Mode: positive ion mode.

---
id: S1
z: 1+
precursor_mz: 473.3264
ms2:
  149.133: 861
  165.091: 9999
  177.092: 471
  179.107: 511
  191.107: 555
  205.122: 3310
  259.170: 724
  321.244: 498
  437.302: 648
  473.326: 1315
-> Composition C29H45O5+; not identified further. (p = 0.94). Eluted at 5.3 min.
Peak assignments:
  149.133 C11H17+
  165.091 C10H13O2+
  177.092 C11H13O2+
  179.107 C11H15O2+
  191.107 C12H15O2+
  205.122 C13H17O2+
  259.170 C17H23O2+
  321.244 C20H33O3+ (loss of C9H12O2)
  473.326 precursor

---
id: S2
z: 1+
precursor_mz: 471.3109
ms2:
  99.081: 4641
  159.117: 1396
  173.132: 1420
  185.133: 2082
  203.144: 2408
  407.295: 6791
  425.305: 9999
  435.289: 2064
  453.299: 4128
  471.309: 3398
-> Composition C29H43O5+; not identified further. (p = 1.00). Eluted at 6.1 min.
Peak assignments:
  99.081 C6H11O+
  159.117 C12H15+
  173.132 C13H17+
  185.133 C14H17+
  203.144 C14H19O+
  407.295 C28H39O2+ (loss of CH2O2 + H2O)
  425.305 C28H41O3+ (loss of CH2O2)
  435.289 C29H39O3+ (loss of 2 H2O)
  453.299 C29H41O4+ (loss of H2O)
  471.309 precursor

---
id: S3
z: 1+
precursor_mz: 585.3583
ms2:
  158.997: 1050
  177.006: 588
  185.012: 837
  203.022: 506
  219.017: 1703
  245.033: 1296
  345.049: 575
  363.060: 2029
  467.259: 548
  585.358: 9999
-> Not annotated. Eluted at 6.2 min.

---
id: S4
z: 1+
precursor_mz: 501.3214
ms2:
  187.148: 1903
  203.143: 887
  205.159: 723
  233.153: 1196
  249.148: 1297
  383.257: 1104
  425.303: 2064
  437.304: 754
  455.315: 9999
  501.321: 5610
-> Composition C30H45O6+; not identified further. (p = 1.00). Eluted at 6.7 min.
Peak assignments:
  187.148 C14H19+
  203.143 C14H19O+
  205.159 C14H21O+
  233.153 C15H21O2+
  249.148 C15H21O3+
  383.257 C25H35O3+ (loss of C5H10O3)
  425.303 C28H41O3+ (loss of C2H4O3)
  437.304 C29H41O3+ (loss of CH2O2 + H2O)
  455.315 C29H43O4+ (loss of CH2O2)
  501.321 precursor

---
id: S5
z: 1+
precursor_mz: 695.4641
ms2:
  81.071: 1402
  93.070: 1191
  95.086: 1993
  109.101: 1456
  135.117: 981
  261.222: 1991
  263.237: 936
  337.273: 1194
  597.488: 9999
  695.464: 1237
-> C39H68O8P+; most likely C39H67O8P as [M+H]+. No structure assigned. Likely class: Glycerophospholipids. (p = 0.96). Eluted at 7.5 min.
Peak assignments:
  81.071 C6H9+
  93.070 C7H9+
  95.086 C7H11+
  109.101 C8H13+
  135.117 C10H15+
  261.222 C18H29O+
  263.237 C18H31O+
  337.273 C21H37O3+
  597.488 C39H65O4+ (loss of H3PO4)
  695.464 precursor

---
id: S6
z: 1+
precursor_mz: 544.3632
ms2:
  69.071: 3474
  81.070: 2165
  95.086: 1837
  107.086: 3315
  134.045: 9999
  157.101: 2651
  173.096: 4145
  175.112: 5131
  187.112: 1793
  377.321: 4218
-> C32H50NO6+; most likely C32H49NO6 as [M+H]+. No structure assigned. (p = 0.91). Eluted at 7.6 min.
Peak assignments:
  69.071 C5H9+
  81.070 C6H9+
  95.086 C7H11+
  107.086 C8H11+
  134.045 C4H8NO4+
  157.101 C12H13+
  173.096 C12H13O+
  175.112 C12H15O+
  187.112 C13H15O+
  377.321 C28H41+ (loss of C4H9NO6)

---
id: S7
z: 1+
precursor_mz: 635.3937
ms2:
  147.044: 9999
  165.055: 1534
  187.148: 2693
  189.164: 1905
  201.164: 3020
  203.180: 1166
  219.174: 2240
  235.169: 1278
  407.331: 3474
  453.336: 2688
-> C39H55O7+; most likely C39H54O7 as [M+H]+. No structure assigned. (p = 0.95). Eluted at 7.9 min.
Peak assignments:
  147.044 C9H7O2+
  165.055 C9H9O3+
  187.148 C14H19+
  189.164 C14H21+
  201.164 C15H21+
  203.180 C15H23+
  219.174 C15H23O+
  235.169 C15H23O2+
  407.331 C29H43O+
  453.336 C30H45O3+ (loss of C9H10O4)

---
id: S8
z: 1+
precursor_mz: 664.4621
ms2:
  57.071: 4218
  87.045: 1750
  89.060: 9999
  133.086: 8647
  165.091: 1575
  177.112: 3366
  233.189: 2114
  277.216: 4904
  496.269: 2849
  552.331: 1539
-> C34H66NO11+; most likely C34H62O11 as [M+NH4]+. No structure assigned. (p = 0.97). Eluted at 8.2 min.
Peak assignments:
  57.071 C4H9+
  87.045 C4H7O2+
  89.060 C4H9O2+
  133.086 C6H13O3+
  165.091 C10H13O2+
  177.112 C8H17O4+
  233.189 C16H25O+
  277.216 C18H29O2+
Possible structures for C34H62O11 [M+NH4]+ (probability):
  Oxtoxynol-10, CC(C)(C)CC(C)(C)c1ccc(OCCOCCOCCOCCOCCOCCOCCOCCOCCOCCO)cc1 0.48
  CCCCCCCCc1ccc(OCCOCCOCCOCCOCCOCCOCCOCCOCCOCCO)cc1 0.10
  none of these 0.42

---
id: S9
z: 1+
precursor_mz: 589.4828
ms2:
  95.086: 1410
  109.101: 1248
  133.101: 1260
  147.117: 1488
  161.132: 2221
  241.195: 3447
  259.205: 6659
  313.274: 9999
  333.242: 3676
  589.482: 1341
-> C37H65O5+; most likely C37H64O5 as [M+H]+. No structure assigned. Likely class: Glycerolipids. (p = 0.92). Eluted at 8.5 min.
Peak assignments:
  95.086 C7H11+
  109.101 C8H13+
  133.101 C10H13+
  147.117 C11H15+
  161.132 C12H17+
  241.195 C18H25+
  259.205 C18H27O+
  313.274 C19H37O3+
  333.242 C21H33O3+
  589.482 precursor

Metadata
Sample origin: Vaccinium macrocarpon
Mass spectrometer: Orbitrap Fusion
Sample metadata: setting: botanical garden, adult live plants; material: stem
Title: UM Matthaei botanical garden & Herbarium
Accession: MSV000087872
